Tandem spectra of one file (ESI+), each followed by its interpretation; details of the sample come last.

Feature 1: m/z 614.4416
83.0495;27[C5H7O+] 100.0750;27 107.0854;12[C8H11+] 119.0856;26[C9H11+] 121.1008;17[C9H13+] 123.0800;14[C8H11O+] 123.1163;12[C9H15+] 131.0844;12 133.1006;31[C10H13+] 135.1169;41[C10H15+] 143.0857;11[C11H11+] 145.1011;21[C11H13+] 147.1166;18[C11H15+] 149.1318;18[C11H17+] 157.1009;13[C12H13+] 159.1165;29[C12H15+] 161.1322;20[C12H17+] 171.1168;21[C13H15+] 173.1326;30[C13H17+] 175.1492;14 183.1188;13 185.1318;14[C14H17+] 187.1473;36[C14H19+] 189.1618;25 199.1480;26[C15H19+] 201.1634;34[C15H21+] 203.1792;17[C15H23+] 217.1593;20[C15H21O+] 285.2573;22[C21H33+] 295.2438;38 313.2521;12[C22H33O+] 319.2412;18[C24H31+] 417.3163;16 435.3241;28[C30H43O2+] 537.3973;11 614.4417;1000[C37H60NO6+ (precursor)]
Annotation?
Composition C37H60NO6+; not identified further. (p = 0.94). RT = 8.5 min

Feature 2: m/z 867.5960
81.0308;48[C3H6NaO+] 105.0704;10 119.0825;11 125.0566;77[C5H10NaO2+] 133.1000;21 145.1016;25 159.1163;20 161.1329;37 189.0551;12 201.1651;43 219.1726;11 241.1562;96[C15H22NaO+] 242.1605;15 259.0928;11 285.1833;162[C17H26NaO2+] 286.1862;43 313.1488;12 343.2246;273[C20H32NaO3+] 344.2261;37 443.2184;19 445.2929;1000 446.2964;286 447.3009;38
Annotation?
Composition C50H84NaO10+; not identified further. (p = 0.99). RT = 8.5 min

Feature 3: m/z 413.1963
119.0829;33 124.0849;32 128.0624;43 142.0291;30 159.0823;31 171.0835;60 180.0233;31 189.0534;49 199.0771;75 200.9489;31 203.0346;64[C11H7O4+] 203.0655;45 212.0470;28 214.1418;31 215.0294;51 227.0671;76 228.9245;33 231.0268;36 234.1262;47 245.0725;37 255.0241;43 255.0655;988[C15H11O4+] 256.0674;206 273.0747;343[C15H13O5+] 274.0815;56 281.0987;55 285.1390;29 309.1253;29 311.1279;865[C19H19O4+] 312.1334;151 329.1390;1000[C19H21O5+] 330.1443;186 331.1431;40 410.2867;45 411.2390;49 413.1940;121[C24H29O6+ (precursor)]
Annotation?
Composition C24H29O6+; not identified further. (p = 0.96). RT = 8.9 min

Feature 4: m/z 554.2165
121.0280;26[C7H5O2+] 180.0827;26[C10H11FNO+] 181.0878;31 184.1135;38[C10H15FNO+] 189.0529;24 196.1089;64 226.0482;24 227.0598;25 239.0699;26[C15H11O3+] 250.1606;108[C15H21FNO+] 252.1758;247[C15H23FNO+] 253.1815;30 254.0408;51 254.1167;24 267.0496;30 268.0643;33[C15H9FN2O2+•] 268.1655;32[C13H22N3O3+] 280.0625;45 284.0560;34 294.0759;42[C17H12NO4+] 297.0640;24 310.0648;30 310.1074;235 311.1097;38 313.1499;32[C13H21N4O5+] 322.1098;28[C17H13FN5O+] 335.1230;44 338.1010;308 339.1041;77 340.1155;40 506.1703;24 511.2417;47 536.2060;37[C26H27FN7O5+] 537.2048;87 538.2233;28 554.2162;1000[C26H29FN7O6+ (precursor)]
What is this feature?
The ion is best explained as C26H29FN7O6+. RT = 9.0 min

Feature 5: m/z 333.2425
79.0539;57[C6H7+] 81.0695;451[C6H9+] 95.0498;38[C6H7O+] 95.0853;397[C7H11+] 96.0873;26 105.0699;35[C8H9+] 107.0852;49[C8H11+] 109.1008;328[C8H13+] 110.1048;36 111.1170;30[C8H15+] 119.0861;35[C9H11+] 121.1025;74 123.1166;267[C9H15+] 131.0847;30[C10H11+] 133.0996;34 135.1181;66 137.1325;113[C10H17+] 147.1169;43[C11H15+] 149.1308;39 153.0922;38 157.1031;39 159.1172;26[C12H15+] 165.0934;25 171.1188;45 173.1311;39 175.1485;27[C13H19+] 227.1444;31 233.1488;25 259.1698;23[C17H23O2+] 269.2303;27 277.1784;67 289.2561;37 297.2209;42[C21H29O+] 315.2313;119[C21H31O2+] 316.2370;29 333.2434;1000[C21H33O3+ (precursor)]
Best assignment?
Likely formula C21H32O3 ([M+H]+, ion C21H33O3+). (p = 0.72). RT = 9.0 min

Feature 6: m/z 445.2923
81.0302;13[C3H6NaO+] 81.0693;6 105.0698;8[C8H9+] 107.0840;8 116.0631;6 119.0859;11[C9H11+] 120.0915;5 125.0565;34[C5H10NaO2+] 134.0589;8 145.1013;9[C11H13+] 159.1159;6 161.1332;29[C12H17+] 162.1333;6 163.0409;8 181.0833;54[C8H14NaO3+] 183.0394;6 201.1627;9 229.0883;7 241.1578;9[C17H21O+] 285.0620;9 300.0837;9 334.1195;11 335.1196;12 343.2250;171[C20H32NaO3+] 344.2295;39 345.2365;8 403.1870;48 404.1926;27 428.2914;6 443.2274;7 445.2926;1000[C25H42NaO5+ (precursor)]
What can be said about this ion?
Likely formula C25H42O5 ([M+Na]+, ion C25H42NaO5+). (p = 0.96). RT = 9.1 min

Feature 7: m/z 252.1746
143.0742;14 144.0773;12 154.0686;13 155.0868;20 157.1007;14 166.0701;15 167.0735;35 168.0810;119[C12H10N+] 169.0842;56 178.0703;21 179.0708;34 180.0797;170[C13H10N+] 181.0887;597[C13H11N+•] 182.0933;114 183.1024;55 184.1119;82[C13H14N+] 192.0780;12 193.0908;17 194.0958;79[C14H12N+] 195.1032;123[C14H13N+•] 196.1119;706[C14H14N+] 197.1145;119 205.0878;14 206.0920;29 207.1046;12 208.1133;33 220.1132;18 221.1164;18 222.1287;38 234.1266;67 235.1306;106 236.1362;53 237.1473;69 238.1542;15 250.1546;29 252.1752;1000[C18H22N+ (precursor)]
Best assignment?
Likely formula C18H21N ([M+H]+, ion C18H22N+). Likely class: Indoles and derivatives. (p = 0.90). RT = 9.3 min

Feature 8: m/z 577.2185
166.0521;7 265.0833;336[C15H14NaO3+] 266.0854;47 267.0928;8 306.0953;6 329.1347;6 335.1253;154[C19H20NaO4+] 336.1270;48 337.1393;6 349.1400;8 381.2082;19 382.2101;11 396.2574;7 521.1516;17 522.1577;7 574.2090;5 575.2148;13 575.3522;5 575.4161;5 577.2188;1000
Annotation?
Likely formula C34H34O7 ([M+Na]+, ion C34H34NaO7+). (p = 0.98). RT = 9.5 min.
Candidates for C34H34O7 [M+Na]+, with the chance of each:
- C=CC(C)(C)c1c2c3c(c4ccc(=O)oc14)OC(C)(C=Cc1c(OC)ccc4ccc(=O)oc14)CC3CC(C)(C)O2, p=0.12
- C=CC(C)(C)c1c2c3c(c4ccc(=O)oc14)OC(C)(C=Cc1cc4ccc(=O)oc4cc1OC)CC3CC(C)(C)O2 (in silico), p=0.07
- something else, p=0.81

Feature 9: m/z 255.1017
115.0550;18[C9H7+] 128.0632;23 129.0707;28[C10H9+] 131.0491;128[C9H7O+] 132.0483;15 141.0711;16 147.0429;19 152.0620;18 157.0630;17 159.0421;27 165.0699;25[C13H9+] 167.0865;26 173.0584;16 175.0393;61[C10H7O3+] 177.0558;29 181.0664;14 187.0386;15 189.0547;422[C11H9O3+] 190.0580;53 195.0812;38[C14H11O+] 196.0865;14 197.0610;20 199.0397;156[C12H7O3+] 200.0452;21 201.0577;31 203.0673;15 209.0964;21[C15H13O+] 211.0751;38[C14H11O2+] 212.0818;21 213.0555;42[C13H9O3+] 225.0534;63 226.0589;16 227.0660;14 239.0692;36[C15H11O3+] 240.0774;19 255.1018;1000[C16H15O3+ (precursor)]
Best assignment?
Composition C16H15O3+; not identified further. Likely class: Coumarins and derivatives. (p = 1.00). RT = 9.8 min

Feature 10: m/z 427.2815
95.0865;14 109.1004;19 119.0827;11 121.1022;12 125.0564;12 135.1177;13 137.1319;12 145.1016;14 191.1781;12 201.1635;34 202.1689;13 257.1469;12 325.2146;1000[C20H30NaO2+] 326.2162;173 327.2190;21 425.2645;10 425.3776;34 427.2822;199[C25H40NaO4+ (precursor)]
Best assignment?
Likely formula C25H40O4 ([M+Na]+, ion C25H40NaO4+). (p = 0.93). RT = 10.4 min.
Candidates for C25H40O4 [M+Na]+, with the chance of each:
- CCC(C)C(=O)OC1CC(C)CC2C(C)=CC(C)C(CCC3CCCC(=O)O3)C12, p=0.06
- CCC(C)C(=O)OC12CC3CC(C4(O)CCCC4)(C1)CC(C1(O)CCCC1)(C3)C2, p=0.04
- something else, p=0.90

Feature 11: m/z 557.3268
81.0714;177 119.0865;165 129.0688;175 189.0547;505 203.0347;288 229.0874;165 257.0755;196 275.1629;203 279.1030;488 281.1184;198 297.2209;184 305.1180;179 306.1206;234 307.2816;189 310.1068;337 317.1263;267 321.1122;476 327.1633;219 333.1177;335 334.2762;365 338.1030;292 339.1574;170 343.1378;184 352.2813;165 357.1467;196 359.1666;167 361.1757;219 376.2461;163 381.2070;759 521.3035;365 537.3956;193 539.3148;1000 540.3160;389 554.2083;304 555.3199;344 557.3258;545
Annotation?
No annotation. RT = 10.7 min

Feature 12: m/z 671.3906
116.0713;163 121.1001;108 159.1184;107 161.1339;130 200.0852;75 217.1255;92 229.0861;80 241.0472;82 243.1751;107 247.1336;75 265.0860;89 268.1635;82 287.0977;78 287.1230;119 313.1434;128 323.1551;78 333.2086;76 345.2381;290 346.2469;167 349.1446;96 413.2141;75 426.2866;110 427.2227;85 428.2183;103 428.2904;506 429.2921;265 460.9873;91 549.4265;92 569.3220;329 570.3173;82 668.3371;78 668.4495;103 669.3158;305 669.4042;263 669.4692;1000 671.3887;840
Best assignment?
No annotation. RT = 11.2 min

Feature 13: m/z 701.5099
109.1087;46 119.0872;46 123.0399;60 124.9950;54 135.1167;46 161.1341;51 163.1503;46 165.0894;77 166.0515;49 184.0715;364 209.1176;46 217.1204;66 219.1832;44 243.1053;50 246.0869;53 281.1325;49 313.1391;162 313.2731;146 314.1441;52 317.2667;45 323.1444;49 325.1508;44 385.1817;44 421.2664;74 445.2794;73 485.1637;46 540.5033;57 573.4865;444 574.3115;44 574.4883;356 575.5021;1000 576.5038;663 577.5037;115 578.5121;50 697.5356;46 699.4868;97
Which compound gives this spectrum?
Unassigned. RT = 11.4 min

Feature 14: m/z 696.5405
117.0694;44[C9H9+] 119.0866;42 135.1160;35 215.0353;46 228.1380;36 239.2336;57 245.2267;67[C18H29+] 250.2544;79 257.0724;35 262.2527;1000[C18H32N+] 263.2560;189 265.0855;127[C17H13O3+] 280.2563;56 313.1464;122 313.2900;35 314.1451;56 317.2477;46[C21H33O2+] 335.2609;41 396.2597;57[C18H38NO8+] 493.3481;36 504.4829;52 516.4824;224 517.4861;72 518.4935;67[C34H64NO2+] 519.4929;86[C38H63+] 534.4901;65 535.4982;57 536.3865;37 573.4797;199 573.5276;45 574.4839;97 575.4951;288 579.2159;37 693.5091;53 694.4708;67 696.5400;603[C40H74NO8+ (precursor)]
Identity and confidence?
Likely formula C40H73NO8 ([M+H]+, ion C40H74NO8+). Likely class: Sphingolipids. (p = 0.94). RT = 11.5 min

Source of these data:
Source: Citrus sinensis
Instrument: maXis 4G
Preparation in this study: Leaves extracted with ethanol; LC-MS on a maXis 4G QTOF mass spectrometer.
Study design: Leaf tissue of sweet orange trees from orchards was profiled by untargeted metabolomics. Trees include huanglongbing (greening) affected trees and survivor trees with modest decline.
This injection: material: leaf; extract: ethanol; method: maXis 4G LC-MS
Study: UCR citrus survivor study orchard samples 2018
